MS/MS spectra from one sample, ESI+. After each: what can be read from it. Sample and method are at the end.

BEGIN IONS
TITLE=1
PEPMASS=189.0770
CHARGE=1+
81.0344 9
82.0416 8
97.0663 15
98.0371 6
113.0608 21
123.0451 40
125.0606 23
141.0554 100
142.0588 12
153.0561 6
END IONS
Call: Likely formula C8H12O5 ([M+H]+, ion C8H13O5+). (p = 0.99). It comes off at 37 s.
Annotated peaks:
  81.0344 C5H5O+
  97.0663 C6H9O+ loss of C2H4O4
  113.0608 C6H9O2+ loss of C2H4O3
  125.0606 C7H9O2+ loss of CH2O2 + H2O
  141.0554 C7H9O3+ loss of CH4O2
  153.0561 C8H9O3+ loss of 2 H2O

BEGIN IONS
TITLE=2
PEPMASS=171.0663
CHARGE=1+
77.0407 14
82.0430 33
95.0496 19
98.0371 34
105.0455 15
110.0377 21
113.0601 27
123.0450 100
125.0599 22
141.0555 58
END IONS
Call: Likely formula C8H10O4 ([M+H]+, ion C8H11O4+). (p = 0.82). It comes off at 39 s.
Annotated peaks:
  95.0496 C6H7O+ loss of C2H4O3
  113.0601 C6H9O2+ loss of C2H2O2
  125.0599 C7H9O2+ loss of CH2O2
  141.0555 C7H9O3+ loss of CH2O

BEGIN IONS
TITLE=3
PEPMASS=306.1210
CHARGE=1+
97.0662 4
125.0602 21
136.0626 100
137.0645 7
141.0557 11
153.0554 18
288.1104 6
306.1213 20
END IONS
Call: Likely formula C13H15N5O4 ([M+H]+, ion C13H16N5O4+). (p = 0.91). It comes off at 41 s.
Structure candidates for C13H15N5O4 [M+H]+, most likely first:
  COC1=CC(=O)OC1(O)C(C)Cn1cnc2c(N)ncnc21 (in silico) 15%
  other 85%
Annotated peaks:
  97.0662 C6H9O+
  125.0602 C7H9O2+
  141.0557 C7H9O3+
  153.0554 C8H9O3+
  288.1104 C13H14N5O3+ loss of H2O
  306.1213 C13H16N5O4+ precursor

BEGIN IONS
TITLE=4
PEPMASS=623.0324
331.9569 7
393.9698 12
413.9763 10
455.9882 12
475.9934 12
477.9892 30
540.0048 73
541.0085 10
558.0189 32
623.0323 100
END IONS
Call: Unknown. It comes off at 87 s.

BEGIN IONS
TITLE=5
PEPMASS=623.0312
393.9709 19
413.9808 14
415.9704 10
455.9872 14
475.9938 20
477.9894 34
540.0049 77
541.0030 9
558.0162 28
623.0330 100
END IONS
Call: Unknown. It comes off at 123 s.

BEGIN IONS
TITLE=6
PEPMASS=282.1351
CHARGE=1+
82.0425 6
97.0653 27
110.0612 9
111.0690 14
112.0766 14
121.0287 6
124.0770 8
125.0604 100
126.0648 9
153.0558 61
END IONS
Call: Tentative composition C14H20NO5+. (p = 0.76). It comes off at 134 s.
Annotated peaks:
  97.0653 C6H9O+
  110.0612 C6H8NO+
  112.0766 C6H10NO+
  121.0287 C7H5O2+
  124.0770 C7H10NO+
  125.0604 C7H9O2+
  153.0558 C8H9O3+

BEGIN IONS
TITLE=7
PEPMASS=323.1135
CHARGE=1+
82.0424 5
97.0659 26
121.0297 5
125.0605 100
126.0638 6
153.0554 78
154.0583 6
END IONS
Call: Level 4: C16H18O7 | [M+H]+. It comes off at 151 s.
Annotated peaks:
  97.0659 C6H9O+
  121.0297 C7H5O2+
  125.0605 C7H9O2+
  153.0554 C8H9O3+

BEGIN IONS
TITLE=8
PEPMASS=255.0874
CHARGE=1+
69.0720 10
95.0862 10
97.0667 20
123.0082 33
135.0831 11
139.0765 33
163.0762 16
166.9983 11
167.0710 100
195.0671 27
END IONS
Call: Likely formula C12H14O6 ([M+H]+, ion C12H15O6+). (p = 0.90). It comes off at 155 s.
Annotated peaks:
  95.0862 C7H11+
  139.0765 C8H11O2+
  163.0762 C10H11O2+ loss of C2H4O4
  167.0710 C9H11O3+ loss of C3H4O3
  195.0671 C10H11O4+ loss of C2H4O2

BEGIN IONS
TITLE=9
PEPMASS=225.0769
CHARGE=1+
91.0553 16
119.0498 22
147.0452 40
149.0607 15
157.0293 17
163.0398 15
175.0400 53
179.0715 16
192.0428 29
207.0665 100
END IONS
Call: Formula C11H12O5, ion [M+H]+. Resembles Sinapic acid (COc1cc(C=CC(=O)O)cc(OC)c1O) but not peak for peak; possibly an isomer. It comes off at 167 s.
Annotated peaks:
  91.0553 C7H7+
  119.0498 C8H7O+
  147.0452 C9H7O2+ loss of C2H6O3
  163.0398 C9H7O3+ loss of C2H6O2
  175.0400 C10H7O3+ loss of CH6O2
  179.0715 C10H11O3+ loss of CH2O2
  207.0665 C11H11O4+ loss of H2O

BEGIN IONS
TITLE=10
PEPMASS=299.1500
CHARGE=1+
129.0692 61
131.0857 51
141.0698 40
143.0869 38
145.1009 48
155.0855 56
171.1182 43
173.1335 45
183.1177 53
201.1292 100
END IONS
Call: Likely formula C15H22O6 ([M+H]+, ion C15H23O6+). (p = 0.94). It comes off at 187 s.
Annotated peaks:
  131.0857 C10H11+
  141.0698 C11H9+
  143.0869 C11H11+
  145.1009 C11H13+
  155.0855 C12H11+
  171.1182 C13H15+
  173.1335 C13H17+
  183.1177 C14H15+
  201.1292 C14H17O+ loss of CH6O5

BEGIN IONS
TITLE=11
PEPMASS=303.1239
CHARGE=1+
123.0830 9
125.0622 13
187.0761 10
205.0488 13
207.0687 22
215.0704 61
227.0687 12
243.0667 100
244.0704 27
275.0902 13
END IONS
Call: The ion is C17H19O5+. (p = 0.96). It comes off at 196 s.
Annotated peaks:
  187.0761 C12H11O2+
  215.0704 C13H11O3+ loss of C4H8O2
  243.0667 C14H11O4+ loss of C3H8O

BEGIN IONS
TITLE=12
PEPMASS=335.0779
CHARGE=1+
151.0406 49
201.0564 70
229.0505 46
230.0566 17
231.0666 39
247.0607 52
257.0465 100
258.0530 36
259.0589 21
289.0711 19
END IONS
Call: Likely formula C16H14O8 ([M+H]+, ion C16H15O8+). (p = 0.98). It comes off at 197 s.
Structure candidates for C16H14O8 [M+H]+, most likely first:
  COC(=O)C12Oc3cc(C)cc(O)c3C(=O)C1=C(O)OC=CC2O 9%
  conioxepinol C, COC(=O)C1(O)c2c(oc3cc(C)cc(O)c3c2=O)OC=CC1O 8%
  other 83%
Annotated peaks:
  151.0406 C8H7O3+
  201.0564 C12H9O3+
  229.0505 C13H9O4+
  231.0666 C13H11O4+
  247.0607 C13H11O5+ loss of C3H4O3
  257.0465 C14H9O5+ loss of C2H6O3
  289.0711 C15H13O6+ loss of CH2O2

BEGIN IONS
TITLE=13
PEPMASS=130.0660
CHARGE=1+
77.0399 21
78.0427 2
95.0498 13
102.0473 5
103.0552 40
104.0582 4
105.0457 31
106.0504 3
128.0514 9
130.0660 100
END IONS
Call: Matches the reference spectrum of Quinoline. Formula C9H7N, ion [M+H]+, structure c1ccc2ncccc2c1. The spectrum does not separate it from Isoquinoline (c1ccc2cnccc2c1). It comes off at 204 s.
Annotated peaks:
  77.0399 C6H5+ loss of C3H3N
  103.0552 C8H7+ loss of HCN
  130.0660 C9H8N+ precursor

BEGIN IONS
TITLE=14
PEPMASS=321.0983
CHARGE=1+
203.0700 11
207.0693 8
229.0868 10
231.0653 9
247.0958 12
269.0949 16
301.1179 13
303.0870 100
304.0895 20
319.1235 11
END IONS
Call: The ion is C16H17O7+. (p = 0.96). It comes off at 205 s.
Annotated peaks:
  203.0700 C12H11O3+
  229.0868 C14H13O3+ loss of C2H4O4
  231.0653 C13H11O4+ loss of C3H6O3
  303.0870 C16H15O6+ loss of H2O

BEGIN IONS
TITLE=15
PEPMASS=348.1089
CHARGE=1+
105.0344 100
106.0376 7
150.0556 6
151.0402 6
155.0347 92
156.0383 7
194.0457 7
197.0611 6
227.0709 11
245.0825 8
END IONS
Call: The ion is C17H18NO7+. (p = 0.96). It comes off at 206 s.
Annotated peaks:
  105.0344 C7H5O+
  150.0556 C8H8NO2+
  151.0402 C8H7O3+
  155.0347 C7H7O4+
  194.0457 C9H8NO4+
  197.0611 C13H9O2+
  227.0709 C14H11O3+
  245.0825 C14H13O4+

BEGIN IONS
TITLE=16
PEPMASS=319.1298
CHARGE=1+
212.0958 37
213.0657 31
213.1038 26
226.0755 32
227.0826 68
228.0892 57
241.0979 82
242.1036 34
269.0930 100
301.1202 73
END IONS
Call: Likely formula C16H18N2O5 ([M+H]+, ion C16H19N2O5+). (p = 0.78). It comes off at 208 s.
Annotated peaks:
  213.0657 C12H9N2O2+
  213.1038 C13H13N2O+
  227.0826 C13H11N2O2+ loss of C3H8O3
  228.0892 C10H14NO5+ loss of C6H5N
  241.0979 C14H13N2O2+ loss of C2H6O3
  269.0930 C15H13N2O3+ loss of CH6O2
  301.1202 C16H17N2O4+ loss of H2O

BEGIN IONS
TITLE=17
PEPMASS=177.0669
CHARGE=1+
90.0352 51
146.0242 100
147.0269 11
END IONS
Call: The ion is C9H9N2O2+. (p = 1.00). It comes off at 210 s.
Annotated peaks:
  90.0352 C6H4N+ loss of C3H5NO2

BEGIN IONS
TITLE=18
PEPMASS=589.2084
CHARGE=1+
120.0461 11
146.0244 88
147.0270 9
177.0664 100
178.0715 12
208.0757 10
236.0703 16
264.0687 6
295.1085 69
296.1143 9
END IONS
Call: The ion is C34H29N4O6+. (p = 0.93). It comes off at 212 s.
Annotated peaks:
  120.0461 C7H6NO+
  177.0664 C9H9N2O2+
  264.0687 C16H10NO3+
  295.1085 C17H15N2O3+

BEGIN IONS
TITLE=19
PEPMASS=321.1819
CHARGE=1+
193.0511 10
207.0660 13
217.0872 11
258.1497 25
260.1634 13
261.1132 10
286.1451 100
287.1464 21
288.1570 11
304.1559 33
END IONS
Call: Tentative: Microsphaerone C 120103 (C17H24N2O4, [M+H]+), NC(=O)c1c[nH]c(C=CCCCCCCCCC(=O)O)cc1=O, or a close isomer. Branching and double-bond position are not determined by this spectrum. It comes off at 214 s.
Annotated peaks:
  258.1497 C16H20NO2+ loss of CH5NO2
  286.1451 C17H20NO3+ loss of H2O + NH3
  304.1559 C17H22NO4+ loss of NH3

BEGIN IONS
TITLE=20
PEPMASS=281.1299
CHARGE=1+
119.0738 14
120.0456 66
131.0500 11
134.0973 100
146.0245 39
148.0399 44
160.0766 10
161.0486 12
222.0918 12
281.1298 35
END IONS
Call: Level 2: cyclopeptine | C17H16N2O2 | [M+H]+ | CN1C(=O)c2ccccc2NC(=O)C1Cc1ccccc1. It comes off at 219 s.
Annotated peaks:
  120.0456 C7H6NO+
  131.0500 C9H7O+
  134.0973 C9H12N+
  148.0399 C8H6NO2+
  160.0766 C10H10NO+
  222.0918 C15H12NO+ loss of C2H5NO
  281.1298 C17H17N2O2+ precursor

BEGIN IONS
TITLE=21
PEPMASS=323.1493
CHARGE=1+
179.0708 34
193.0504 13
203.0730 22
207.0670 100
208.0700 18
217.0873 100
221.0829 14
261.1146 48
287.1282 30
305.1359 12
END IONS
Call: Likely formula C17H22O6 ([M+H]+, ion C17H23O6+). (p = 0.93). It comes off at 219 s.
Annotated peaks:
  179.0708 C10H11O3+
  193.0504 C10H9O4+
  203.0730 C12H11O3+
  207.0670 C11H11O4+
  217.0873 C13H13O3+
  221.0829 C12H13O4+
  261.1146 C15H17O4+ loss of C2H6O2
  287.1282 C17H19O4+ loss of 2 H2O

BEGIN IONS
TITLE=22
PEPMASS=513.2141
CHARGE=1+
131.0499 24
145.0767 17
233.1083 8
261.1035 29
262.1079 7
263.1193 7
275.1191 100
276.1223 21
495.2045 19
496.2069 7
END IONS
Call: Likely formula C29H28N4O5 ([M+H]+, ion C29H29N4O5+). Likely class: Carboxylic acids and derivatives. (p = 0.99). It comes off at 225 s.
Annotated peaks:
  131.0499 C9H7O+
  145.0767 C9H9N2+
  233.1083 C16H13N2+
  261.1035 C17H13N2O+
  263.1193 C17H15N2O+
  275.1191 C18H15N2O+
  495.2045 C29H27N4O4+ loss of H2O

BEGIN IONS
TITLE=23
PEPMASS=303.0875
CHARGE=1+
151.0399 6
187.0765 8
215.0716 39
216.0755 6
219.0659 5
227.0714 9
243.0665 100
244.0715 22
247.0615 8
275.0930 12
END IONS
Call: Likely formula C16H14O6 ([M+H]+, ion C16H15O6+). (p = 0.88). It comes off at 225 s.
Annotated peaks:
  151.0399 C8H7O3+
  187.0765 C12H11O2+
  215.0716 C13H11O3+ loss of C3H4O3
  219.0659 C12H11O4+ loss of C4H4O2
  227.0714 C14H11O3+ loss of C2H4O3
  243.0665 C14H11O4+ loss of C2H4O2
  247.0615 C13H11O5+ loss of C3H4O
  275.0930 C15H15O5+ loss of CO

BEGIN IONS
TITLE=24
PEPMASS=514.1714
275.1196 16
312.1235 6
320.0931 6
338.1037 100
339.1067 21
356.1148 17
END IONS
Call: No annotation. It comes off at 226 s.

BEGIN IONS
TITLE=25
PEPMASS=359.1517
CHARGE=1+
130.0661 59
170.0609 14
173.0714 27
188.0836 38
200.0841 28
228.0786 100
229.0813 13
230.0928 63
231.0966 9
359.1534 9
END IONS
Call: Likely formula C21H18N4O2 ([M+H]+, ion C21H19N4O2+). Likely class: Diazanaphthalenes. (p = 0.98). It comes off at 230 s.
Structure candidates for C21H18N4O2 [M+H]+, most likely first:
  Fumiquinazoline F, CC1N=C(O)C(Cc2c[nH]c3ccccc23)n2c1nc1ccccc1c2=O 30%
  CC1C(=O)NC(Cc2c[nH]c3ccccc23)c2nc3ccccc3c(=O)n21 5%
  CC1NC(=O)C(Cn2ccc3ccccc32)n2c1nc1ccccc1c2=O 4%
  CN1Cc2nc3ccccc3c(=O)n2C(Cc2c[nH]c3ccccc23)C1=O (in silico) 3%
  other 58%
Annotated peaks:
  130.0661 C9H8N+
  170.0609 C11H8NO+
  173.0714 C10H9N2O+
  188.0836 C10H10N3O+
  200.0841 C11H10N3O+
  228.0786 C12H10N3O2+
  230.0928 C12H12N3O2+
  359.1534 C21H19N4O2+ precursor

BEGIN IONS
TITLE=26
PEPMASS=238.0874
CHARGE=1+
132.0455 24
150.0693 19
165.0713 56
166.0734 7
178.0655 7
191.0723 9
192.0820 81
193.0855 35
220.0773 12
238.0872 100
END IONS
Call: The ion is C15H12NO2+. Likely class: Quinolines and derivatives. (p = 1.00). It comes off at 243 s.
Annotated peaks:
  132.0455 C8H6NO+
  165.0713 C13H9+ loss of C2H3NO2
  178.0655 C13H8N+ loss of C2H4O2
  192.0820 C14H10N+ loss of CH2O2
  220.0773 C15H10NO+ loss of H2O
  238.0872 C15H12NO2+ precursor

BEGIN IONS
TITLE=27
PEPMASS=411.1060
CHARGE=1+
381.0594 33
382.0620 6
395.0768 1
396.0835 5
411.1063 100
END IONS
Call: Likely formula C20H20O8 ([M+Na]+, ion C20H20NaO8+). (p = 0.98). It comes off at 252 s.
Annotated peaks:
  381.0594 C18H14NaO8+ loss of C2H6
  395.0768 C19H16NaO8+ loss of CH4
  411.1063 C20H20NaO8+ precursor

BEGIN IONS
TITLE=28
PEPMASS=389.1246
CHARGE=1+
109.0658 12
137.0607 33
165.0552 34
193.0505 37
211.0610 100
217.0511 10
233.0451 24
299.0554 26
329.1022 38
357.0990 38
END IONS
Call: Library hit: 3-O-methylfunicone; C20H20O8; [M+H]+; CC=Cc1occ(C(=O)c2c(OC)cc(OC)cc2C(=O)OC)c(=O)c1OC. It comes off at 253 s.
Annotated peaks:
  109.0658 C7H9O+
  165.0552 C9H9O3+
  193.0505 C10H9O4+
  211.0610 C10H11O5+
  217.0511 C12H9O4+
  233.0451 C12H9O5+
  299.0554 C16H11O6+ loss of C4H10O2
  329.1022 C18H17O6+ loss of C2H4O2
  357.0990 C19H17O7+ loss of CH4O

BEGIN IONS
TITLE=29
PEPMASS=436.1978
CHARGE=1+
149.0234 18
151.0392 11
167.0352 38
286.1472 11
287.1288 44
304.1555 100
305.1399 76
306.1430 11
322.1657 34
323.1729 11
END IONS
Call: C22H29NO8, [M+H]+: Himeic Acid A or an isomer (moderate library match). CC(CC(=O)NC(=O)c1coc(C=CCCCCCCCCC(=O)O)cc1=O)C(=O)O Chain isomers are possible. It comes off at 253 s.
Annotated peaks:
  149.0234 C8H5O3+
  151.0392 C8H7O3+
  167.0352 C8H7O4+
  287.1288 C17H19O4+
  304.1555 C17H22NO4+
  305.1399 C17H21O5+
  322.1657 C17H24NO5+

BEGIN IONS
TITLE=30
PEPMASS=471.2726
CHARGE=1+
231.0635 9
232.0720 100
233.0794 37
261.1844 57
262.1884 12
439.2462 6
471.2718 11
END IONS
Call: Likely formula C26H40O6 ([M+Na]+, ion C26H40NaO6+). (p = 0.98). It comes off at 258 s.
Structure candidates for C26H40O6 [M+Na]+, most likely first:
  COC(=O)C1=C(C)C(C)(CC=C(C)CCC=C(C)CCC(O)C(C)(C)O)C(O)=C(C)C1=O 30%
  COC(=O)C1=C(C)C(C)(CC=C(C)CCC2C(C)(O)CCC(O)C2(C)C)C(=O)C(C)=C1O 13%
  COc1cc(C=CCO)cc(OC)c1OCC=C(C)CCC=C(C)CCC(O)C(C)(C)O (in silico) 6%
  other 51%
Annotated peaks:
  231.0635 C11H12NaO4+
  233.0794 C11H14NaO4+
  261.1844 C15H26NaO2+
  439.2462 C25H36NaO5+ loss of CH4O
  471.2718 C26H40NaO6+ precursor

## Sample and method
Sample origin: Penicillium brevicompactum
Acquired on: impact HD
Preparation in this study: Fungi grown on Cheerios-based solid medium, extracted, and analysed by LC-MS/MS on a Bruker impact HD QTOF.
Medium: Cheerios-based medium
Material: fungal culture extract
Title: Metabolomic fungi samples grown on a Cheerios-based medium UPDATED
